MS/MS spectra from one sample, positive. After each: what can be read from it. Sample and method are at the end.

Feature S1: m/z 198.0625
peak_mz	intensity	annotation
69.0091	30
86.0355	999
110.0355	44	C4H4N3O+ loss of C2H4N2O2
113.0351	155	C4H5N2O2+ loss of C2H3N3O
128.0458	64	C4H6N3O2+ loss of C2H2N2O
137.0461	48	C5H5N4O+ loss of CH3NO2
141.0409	56	C4H5N4O2+ loss of C2H3NO
142.0726	151
152.0570	220	C5H6N5O+ loss of CH2O2
153.0412	40	C5H5N4O2+ loss of CH3NO
154.0726	32
156.0406	369	C5H6N3O3+ loss of CH2N2
170.0676	64	C5H8N5O2+ loss of CO
180.0519	186	C6H6N5O2+ loss of H2O
198.0625	422	C6H8N5O3+ precursor
Assignment: Ion formula C6H8N5O3+; adduct and structure open. (p = 1.00). It comes off at 1.2 min.
Ranked candidates for C6H7N5O3 [M+H]+: CN1C(=O)NC2=NNC=NC2(O)C1=O, p=0.21 | Nc1nc2c(c(=O)[nH]1)NC(=O)C(O)N2 (in silico), p=0.07 | 2-amino-4-hydroxy-9-methyl-1H-purine-6,8-dione, CN1C(=O)N=C2C(=O)NC(N)=NC21O, p=0.04 | not listed, p=0.68

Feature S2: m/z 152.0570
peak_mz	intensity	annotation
109.0515	10	C4H5N4+ loss of HNCO
110.0353	114	C4H4N3O+ loss of CH2N2
128.0459	23
134.0466	7	C5H4N5+ loss of H2O
135.0304	57	C5H3N4O+ loss of NH3
152.0569	999	C5H6N5O+ precursor
Assignment: guanine, C5H5N5O, [M+H]+, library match (level 2). SMILES Nc1nc(=O)c2[nH]cnc2[nH]1. (Organoheterocyclic compounds > Imidazopyrimidines). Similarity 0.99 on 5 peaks. Co-elutes with S1, which gives this ion as a fragment: possibly formed in the source. It comes off at 1.2 min.

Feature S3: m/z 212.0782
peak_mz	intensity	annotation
110.0354	52	C4H4N3O+
135.0304	69	C5H3N4O+ loss of C2H7NO2
152.0569	999	C5H6N5O+ loss of C2H4O2
153.0409	115	C5H5N4O2+ loss of C2H5NO
180.0519	144	C6H6N5O2+ loss of CH4O
212.0780	54	C7H10N5O3+ precursor
Assignment: Ion C7H10N5O3+, likely [M+H]+ of C7H9N5O3; structure open. (p = 0.97). It comes off at 1.2 min.

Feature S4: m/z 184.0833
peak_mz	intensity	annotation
142.0614	218	C5H8N3O2+ loss of CH2N2
167.0566	999	C6H7N4O2+ loss of NH3
184.0835	212	C6H10N5O2+ precursor
Assignment: Ion C6H10N5O2+, likely [M+H]+ of C6H9N5O2; structure open. (p = 0.84). It comes off at 1.2 min.

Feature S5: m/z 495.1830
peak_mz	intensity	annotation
60.0451	42	C2H6NO+
81.0341	36
84.0451	259	C4H6NO+
96.0451	117	C5H6NO+
98.0609	94	C5H8NO+
108.0449	44	C6H6NO+
109.0288	40	C6H5O2+
124.0393	93	C6H6NO2+
126.0553	999	C6H8NO2+
138.0552	462	C7H8NO2+
140.0704	95	C7H10NO2+
144.0653	65	C6H10NO3+
150.0550	50	C8H8NO2+
152.0575	90
168.0659	570	C8H10NO3+
186.0771	134	C8H12NO4+
196.0609	97	C9H10NO4+
204.0878	162	C8H14NO5+
214.0718	202	C9H12NO5+
256.0822	192	C11H14NO6+
274.0929	107	C11H16NO7+
292.1020	49
Assignment: Ion formula C19H31N2O13+; adduct and structure open. Likely class: Organooxygen compounds. (p = 0.99). It comes off at 1.2 min.

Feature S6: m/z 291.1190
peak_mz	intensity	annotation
56.0503	327	C3H6N+
74.0244	51	C2H4NO2+
74.0607	252	C3H8NO+
84.0450	555	C4H6NO+
102.0555	999	C4H8NO2+
116.0708	38
120.0659	235	C4H10NO3+
130.0501	205	C5H8NO3+
140.0708	44	C7H10NO2+
144.0658	67	C6H10NO3+
159.0280	289
162.0763	414	C6H12NO4+
168.0658	242	C8H10NO3+
185.0924	105	C8H13N2O3+
186.0763	58	C8H12NO4+
214.0712	74	C9H12NO5+ loss of C2H7NO2
228.0869	33
231.0979	99	C9H15N2O5+ loss of C2H4O2
259.0791	301
274.0924	49	C11H16NO7+ loss of NH3
Assignment: Ion C11H19N2O7+, likely [M+H]+ of C11H18N2O7; structure open. Likely class: Carboxylic acids and derivatives. (p = 1.00). It comes off at 1.2 min.
Ranked candidates for C11H18N2O7 [M+H]+: CC(=O)OCCC(NC(=O)CCC(N)C(=O)O)C(=O)O (in silico), p=0.12 | not listed, p=0.88

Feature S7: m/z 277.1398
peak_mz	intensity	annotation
56.0503	122	C3H6N+
58.0659	435
74.0244	46
74.0608	126
84.0450	604	C4H6NO+
102.0555	452	C4H8NO2+
102.0918	999	C5H12NO+
130.0502	176	C5H8NO3+
148.0614	30
148.0970	886	C6H14NO3+
168.0658	63
170.0814	126
185.0924	57
188.0921	31
214.0717	37
214.1073	39	C10H16NO4+ loss of CH5NO2
231.0978	58
260.1130	47	C11H18NO6+ loss of NH3
Assignment: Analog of gamma-Glutamylleucine (CC(C)CC(NC(=O)CCC(N)C(=O)O)C(=O)O); mass difference +15.9949, +O. That gives C11H20N2O6 ([M+H]+). The link is tentative. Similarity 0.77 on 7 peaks. It comes off at 1.3 min.

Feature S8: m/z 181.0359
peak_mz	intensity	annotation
83.0500	7
98.0353	14	C3H4N3O+ loss of C3HNO2
100.0511	8
108.0197	35	C4H2N3O+ loss of C2H3NO2
109.0037	20	C4HN2O2+ loss of C2H4N2O
110.0351	12	C4H4N3O+ loss of C2HNO2
126.0302	243	C4H4N3O2+ loss of C2HNO
128.0459	8
136.0143	17
152.0569	39
153.0410	8
153.0635	10
154.0250	81	C5H4N3O3+ loss of HCN
156.0405	12
163.0252	11
164.0093	21
181.0360	999	C6H5N4O3+ precursor
Assignment: Ion C6H5N4O3+, likely [M+H]+ of C6H4N4O3; structure open. (p = 0.98). It comes off at 1.3 min.
Ranked candidates for C6H4N4O3 [M+H]+: 6,7-dihydroxy-3H-pteridin-4-one, O=c1[nH]cnc2nc(O)c(O)nc12, p=0.11 | Violapterin, Oc1cnc2c(O)nc(O)nc2n1, p=0.07 | 2-amino-3H-pyrrolo[3,4-d]pyrimidine-4,5,7-trione, Nc1nc2c(c(=O)[nH]1)C(=O)NC2=O, p=0.06 | O=c1cnc2[nH]c(=O)[nH]c(=O)c2[nH]1, p=0.05 | 4-amino-1H-pyrrolo[3,4-d]pyrimidine-2,5,7-trione, Nc1nc(=O)[nH]c2c1C(=O)NC2=O, p=0.03 | not listed, p=0.68

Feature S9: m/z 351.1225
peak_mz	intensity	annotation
71.0499	628	C4H7O+
76.0224	74	C2H6NS+
83.0498	158	C5H7O+
84.0451	409	C4H6NO+
101.0603	550	C5H9O2+
105.0010	37
122.0275	999	C3H8NO2S+
130.0503	142	C5H8NO3+
133.0322	598	C5H9O2S+
142.0321	40	C6H8NOS+
158.0646	48	C7H12NOS+
159.0475	44	C7H11O2S+
188.0379	92	C7H10NO3S+
204.0690	54	C8H14NO3S+
205.0534	173	C8H13O4S+
222.0797	182	C8H16NO4S+
234.0439	38
Assignment: Ion C13H23N2O7S+, likely [M+H]+ of C13H22N2O7S; structure open. Likely class: Carboxylic acids and derivatives. (p = 0.95). It comes off at 1.3 min.

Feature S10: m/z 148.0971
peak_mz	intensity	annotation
56.0503	445	C3H6N+ loss of C3H8O3
58.0659	621	C3H8N+ loss of C3H6O3
59.0499	65	C3H7O+ loss of C3H7NO2
74.0244	206	C2H4NO2+ loss of C4H10O
74.0608	274	C3H8NO+ loss of C3H6O2
84.0451	999	C4H6NO+ loss of C2H8O2
85.0290	54	C4H5O2+ loss of C2H9NO
102.0555	599	C4H8NO2+ loss of C2H6O
102.0919	385	C5H12NO+ loss of CH2O2
130.0294	74
130.0500	105
148.0967	46	C6H14NO3+ precursor
Assignment: Ion formula C6H14NO3+; adduct and structure open. (p = 1.00). It comes off at 1.3 min.

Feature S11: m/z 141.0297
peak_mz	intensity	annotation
55.9459	85
68.0139	326	C3H2NO+ loss of C2H3NO2
80.9465	58
95.0246	798	C4H3N2O+ loss of CH2O2
97.0403	350	C4H5N2O+ loss of CO2
98.9846	338
112.9671	73
113.0351	677	C4H5N2O2+ loss of CO
116.9664	151
130.9824	287
141.0295	999	C5H5N2O3+ precursor
Assignment: Ion C5H5N2O3+, likely [M+H]+ of C5H4N2O3; structure open. (p = 0.97). It comes off at 1.3 min.
Ranked candidates for C5H4N2O3 [M+H]+: 6-oxo-1H-pyrimidine-4-carboxylic acid, O=C(O)c1cc(=O)[nH]cn1, p=0.09 | 5-hydroxypyrazine-2-carboxylic acid, O=C(O)c1c[nH]c(=O)cn1, p=0.07 | 3-oxo-2H-pyrazine-2-carboxylic acid, O=C(O)C1N=CC=NC1=O, p=0.06 | 4-oxo-5H-pyrimidine-2-carboxylic acid, O=C1CC=NC(C(=O)O)=N1, p=0.05 | 4-oxo-5H-pyrimidine-5-carboxylic acid, O=C(O)C1C=NC=NC1=O, p=0.04 | not listed, p=0.69

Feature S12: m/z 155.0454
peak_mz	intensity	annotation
68.0139	119	C3H2NO+ loss of C3H5NO2
95.0246	344	C4H3N2O+ loss of C2H4O2
97.0402	250	C4H5N2O+ loss of C2H2O2
113.0350	361	C4H5N2O2+ loss of C2H2O
123.0193	36
141.0297	999	C5H5N2O3+ loss of CH2
155.0453	66	C6H7N2O3+ precursor
Assignment: Ion C6H7N2O3+, likely [M+H]+ of C6H6N2O3; structure open. Likely class: Diazines. (p = 0.96). It comes off at 1.3 min.
Ranked candidates for C6H6N2O3 [M+H]+: methyl 2-oxo-1H-pyrazine-3-carboxylate, COC(=O)c1ncc[nH]c1=O, p=0.47 | methyl 5-hydroxypyrimidine-2-carboxylate, COC(=O)c1ncc(O)cn1, p=0.03 | not listed, p=0.50

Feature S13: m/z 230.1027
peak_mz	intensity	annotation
55.0550	74	C4H7+
59.0499	40
72.0815	133	C4H10N+
85.0291	34
101.0603	35
130.0502	61	C5H8NO3+
184.0970	999	C9H14NO3+ loss of CH2O2
230.1025	236	C10H16NO5+ precursor
Assignment: Ion formula C10H16NO5+; adduct and structure open. (p = 1.00). It comes off at 1.3 min.

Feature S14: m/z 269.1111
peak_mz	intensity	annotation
137.0461	999
140.0685	567	C5H11NNaO2+
152.0321	954	C5H7NNaO3+
153.0158	40	C5H6NaO4+
170.0425	238	C5H9NNaO4+ loss of C5H9NO
224.0900	145	C9H15NNaO4+ loss of CH3NO
233.0900	126
251.1009	306	C10H16N2NaO4+ loss of H2O
252.0838	44
269.1112	500	C10H18N2NaO5+ precursor
Assignment: Ion C10H18N2NaO5+, likely [M+Na]+ of C10H18N2O5; structure open. Likely class: Carboxylic acids and derivatives. (p = 0.96). It comes off at 1.3 min.
Ranked candidates for C10H18N2O5 [M+Na]+: gamma-glutamylvaline, CC(C)C(NC(=O)CCC(N)C(=O)O)C(=O)O, p=0.09 | CC(C)C(N)C(=O)OC(=O)CCC(N)C(=O)O, p=0.07 | not listed, p=0.84

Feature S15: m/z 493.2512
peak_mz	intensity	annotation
72.0815	787	C4H10N+
84.0451	304	C4H6NO+
118.0867	999	C5H12NO2+
130.0504	173	C5H8NO3+
156.1022	37
184.0972	243	C9H14NO3+
230.1030	220	C10H16NO5+
247.1293	722	C10H19N2O5+
Assignment: Ion formula C20H37N4O10+; adduct and structure open. Likely class: Carboxylic acids and derivatives. (p = 0.98). It comes off at 1.4 min.

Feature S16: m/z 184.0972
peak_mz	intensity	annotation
55.0550	232	C4H7+
59.0500	31
68.0502	61	C4H6N+
72.0815	695	C4H10N+
84.0451	276	C4H6NO+
85.0291	169	C4H5O2+ loss of C5H9NO
94.0658	48	C6H8N+ loss of C3H6O3
96.0450	38
110.0969	330	C7H12N+ loss of C2H2O3
130.0502	79	C5H8NO3+ loss of C4H6
138.0916	603	C8H12NO+ loss of CH2O2
156.1022	999	C8H14NO2+ loss of CO
184.0972	442	C9H14NO3+ precursor
Assignment: Ion formula C9H14NO3+; adduct and structure open. Likely class: Carboxylic acids and derivatives. May be an in-source fragment. (p = 1.00). It comes off at 1.4 min.

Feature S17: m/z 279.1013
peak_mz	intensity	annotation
56.0503	360	C3H6N+
61.0114	119	C2H5S+
84.0450	711	C4H6NO+
87.0269	34	C4H7S+
102.0555	120	C4H8NO2+
104.0533	999	C4H10NS+
122.0603	40	C7H8NO+
130.0502	211	C5H8NO3+
133.0320	783	C5H9O2S+
150.0586	758	C5H12NO2S+
168.0658	118	C8H10NO3+
170.0638	40	C8H12NOS+
216.0692	101	C9H14NO3S+ loss of CH5NO2
262.0746	50	C10H16NO5S+ loss of NH3
279.1012	34	C10H19N2O5S+ precursor
Assignment: Neutral formula C10H18N2O5S ([M+H]+); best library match gamma-Glutamylmethionine, SMILES CSCCC(NC(=O)CCC(N)C(=O)O)C(=O)O. Compound class: Organic acids and derivatives > Carboxylic acids and derivatives. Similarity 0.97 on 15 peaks. It comes off at 1.4 min.

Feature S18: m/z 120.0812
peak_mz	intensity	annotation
91.0549	41	C7H7+ loss of CH3N
93.0705	118	C7H9+ loss of HCN
103.0547	442	C8H7+ loss of NH3
120.0811	999	C8H10N+ precursor
Assignment: Ion formula C8H10N+; adduct and structure open. (p = 1.00). It comes off at 1.4 min.

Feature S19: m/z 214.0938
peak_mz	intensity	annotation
90.0556	76	C3H8NO2+
98.0356	33
125.0462	120	C4H5N4O+ loss of C3H7NO2
126.0778	53
137.0461	48	C5H5N4O+ loss of C2H7NO2
141.0648	158
154.0726	999	C5H8N5O+ loss of C2H4O2
182.0677	93	C6H8N5O2+ loss of CH4O
214.0938	486	C7H12N5O3+ precursor
Assignment: Ion C7H12N5O3+, likely [M+H]+ of C7H11N5O3; structure open. Likely class: Carboxylic acids and derivatives. (p = 1.00). It comes off at 1.4 min.
Ranked candidates for C7H11N5O3 [M+H]+: COC(=O)CNc1nc(N)[nH]c(=O)c1N (in silico), p=0.18 | not listed, p=0.82

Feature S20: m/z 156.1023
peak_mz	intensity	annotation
55.0550	166	C4H7+
68.0137	41	C3H2NO+ loss of C5H12O
68.0503	149	C4H6N+ loss of C4H8O2
72.0815	999	C4H10N+ loss of C4H4O2
83.0246	101
84.0449	77	C4H6NO+ loss of C4H8O
85.0291	382	C4H5O2+ loss of C4H9N
93.0704	51	C7H9+ loss of CH5NO2
94.0657	72	C6H8N+ loss of C2H6O2
95.0861	60	C7H11+ loss of CH3NO2
96.0277	66
96.0452	77	C5H6NO+ loss of C3H8O
98.0435	41
110.0716	55
110.0969	614	C7H12N+ loss of CH2O2
114.0380	43
114.0429	50
132.9790	71
138.0916	559	C8H12NO+ loss of H2O
141.0295	53
142.0357	334
156.1022	760	C8H14NO2+ precursor
Assignment: Ion formula C8H14NO2+; adduct and structure open. (p = 0.99). It comes off at 1.4 min.

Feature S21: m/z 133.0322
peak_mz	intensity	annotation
53.0393	44	C4H5+ loss of CH4O2S
57.0343	67	C3H5O+ loss of C2H4OS
58.9959	75	C2H3S+ loss of C3H6O2
61.0114	692	C2H5S+ loss of C3H4O2
74.9907	50	C2H3OS+ loss of C3H6O
77.0062	47	C2H5OS+ loss of C3H4O
85.0114	66	C4H5S+ loss of CH4O2
85.0290	103	C4H5O2+ loss of CH4S
87.0269	999	C4H7S+ loss of CH2O2
88.0222	135
105.0008	62	C3H5O2S+ loss of C2H4
105.0373	34
133.0322	265	C5H9O2S+ precursor
Assignment: Ion C5H9O2S+, likely [M+H]+ of C5H8O2S; structure open. (p = 0.93). It comes off at 1.5 min.
Ranked candidates for C5H8O2S [M+H]+: 3-methylsulfanyloxolan-2-one, CSC1CCOC1=O, p=0.42 | not listed, p=0.58

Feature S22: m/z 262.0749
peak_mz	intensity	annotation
56.0503	545	C3H6N+
61.0114	429	C2H5S+
85.0291	210	C4H5O2+
87.0270	80	C4H7S+
104.0533	999	C4H10NS+
130.0503	73	C5H8NO3+
131.0341	40
133.0320	307	C5H9O2S+
168.0659	229	C8H10NO3+ loss of C2H6O2S
216.0692	187	C9H14NO3S+ loss of CH2O2
262.0735	95	C10H16NO5S+ precursor
Assignment: Ion formula C10H16NO5S+; adduct and structure open. Likely class: Carboxylic acids and derivatives. (p = 0.99). It comes off at 1.5 min.
Ranked candidates for C10H15NO5S [M+H]+: CSCCC(NC(=O)C1CCC(=O)O1)C(=O)O (in silico), p=0.05 | CSCCC(NC(=O)C1=COCCO1)C(=O)O, p=0.05 | CSCCC(NC(=O)CCC(=O)C=O)C(=O)O (in silico), p=0.04 | not listed, p=0.86

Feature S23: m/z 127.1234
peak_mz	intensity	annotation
58.0659	125	C3H8N+ loss of C4H7N
84.0451	72
84.0815	999	C5H10N+ loss of C2H5N
109.0401	74
110.0242	226
Assignment: Ion formula C7H15N2+; adduct and structure open. (p = 1.00). It comes off at 1.5 min.

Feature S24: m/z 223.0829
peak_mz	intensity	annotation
57.0343	60	C3H5O+
124.0511	57	C5H6N3O+ loss of C4H5NO2
166.0489	999	C6H6N4O2+•
167.0567	610	C6H7N4O2+ loss of C3H4O
220.0241	38
223.0834	528	C9H11N4O3+ precursor
Assignment: Ion C9H11N4O3+, likely [M+H]+ of C9H10N4O3; structure open. Likely class: Pteridines and derivatives. (p = 1.00). It comes off at 1.5 min.
Ranked candidates for C9H10N4O3 [M+H]+: CCC(=O)C1=NC2C(O)=NC(O)=NC2=NC1 (in silico), p=0.14 | not listed, p=0.86

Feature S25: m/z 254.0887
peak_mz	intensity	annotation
57.0343	129	C3H5O+
86.0357	167
112.0512	140	C4H6N3O+
120.0563	180	C6H6N3+
125.8579	41
126.0546	83	C6H8NO2+
137.0463	151	C5H5N4O+
141.0662	98	C6H9N2O2+
148.0513	71	C7H6N3O+
156.0525	72
168.0773	178	C7H10N3O2+ loss of C2H2N2O2
169.0604	47	C7H9N2O3+ loss of C2H3N3O
170.0682	51	C5H8N5O2+ loss of C4H4O2
175.0619	356	C8H7N4O+ loss of CH5NO3
180.0515	208	C6H6N5O2+ loss of C3H6O2
193.0724	477	C8H9N4O2+ loss of CH3NO2
197.0546	83
198.0621	46	C6H8N5O3+ loss of C3H4O
201.0419	61	C9H5N4O2+ loss of 2 H2O + NH3
227.9377	49
236.0782	999	C9H10N5O3+ loss of H2O
254.0890	800	C9H12N5O4+ precursor
Assignment: Ion C9H12N5O4+, likely [M+H]+ of C9H11N5O4; structure open. Likely class: Pteridines and derivatives. (p = 0.99). It comes off at 1.5 min.
Ranked candidates for C9H11N5O4 [M+H]+: CCC(=O)C1=Nc2c([nH]c(N)nc2=O)N(O)C1O (in silico), p=0.07 | CC(O)C(O)C1=NC2=NC(=N)NC(=O)C2NC1=O, p=0.04 | CC(O)C(=O)C1=Nc2c([nH]c(N)nc2=O)NC1O (in silico), p=0.04 | not listed, p=0.85

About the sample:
Species: Synechococcus elongatus
Instrument: Q Exactive HF
Preparation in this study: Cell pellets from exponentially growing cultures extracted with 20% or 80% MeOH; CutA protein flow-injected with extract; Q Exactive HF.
Extract: 20% methanol
Genotype: cutA knockout
Treatment: CutA protein flow injection
Study: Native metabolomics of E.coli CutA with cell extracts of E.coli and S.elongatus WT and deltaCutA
